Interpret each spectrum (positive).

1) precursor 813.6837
60.082 : 58 "C3H10N+"
71.074 : 26
86.097 : 290 "C5H12N+"
98.985 : 33
104.108 : 23
125.000 : 218 "C2H6O4P+"
184.074 : 1000 "C5H15NO4P+"
185.077 : 27
-> [M+H]+ of SM 42:2;O2, C47H93N2O6P (rule-based lipid annotation). It comes off at 5.3 min.

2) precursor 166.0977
66.035 : 11
67.030 : 10
81.046 : 16
83.025 : 18
83.061 : 86 "C4H7N2+ (C4H5NO lost)"
84.028 : 17
84.045 : 54 "C4H6NO+ (C4H6N2 lost)"
107.050 : 11
107.061 : 82 "C6H7N2+ (C2H5NO lost)"
120.056 : 20
120.081 : 145
124.088 : 1000 "C6H10N3+ (C2H2O lost)"
125.016 : 13
125.073 : 47
125.082 : 58
125.091 : 13
138.067 : 18
142.967 : 46
148.087 : 39
149.072 : 20
149.083 : 19
166.098 : 440 "precursor"
-> Ion C8H12N3O+, likely [M+H]+ of C8H11N3O; structure open. (p = 0.85). It comes off at 5.3 min.

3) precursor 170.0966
56.050 : 10 "C3H6N+"
59.061 : 23
60.045 : 7
65.040 : 8
69.071 : 9
70.066 : 8
81.045 : 13
82.066 : 6
83.061 : 20
92.050 : 175 "C6H6N+ (C6H6 lost)"
93.058 : 221 "C6H7N+•"
97.077 : 5
98.072 : 33
124.078 : 6
124.087 : 30
128.144 : 15
142.098 : 5
143.085 : 6
153.071 : 11 "C12H9+ (NH3 lost)"
170.097 : 1000 "precursor"
-> Ion formula C12H12N+; adduct and structure open. (p = 1.00). It comes off at 5.3 min.

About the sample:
Organism: Mus musculus
Mass spectrometer: Q Exactive Plus
Preparation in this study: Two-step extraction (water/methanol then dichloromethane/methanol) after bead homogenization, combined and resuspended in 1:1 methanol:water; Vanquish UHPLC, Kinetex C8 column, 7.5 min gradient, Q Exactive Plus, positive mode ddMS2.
Sample metadata: material: lung tissue; treatment: uninfected control; latitude and longitude as deposited: 35.19 N, 97.44 W; extract: methanol-water then dichloromethane-methanol; method: C8 reverse phase, positive polarity, ddMS2, Q Exactive Plus; health: healthy
Dataset: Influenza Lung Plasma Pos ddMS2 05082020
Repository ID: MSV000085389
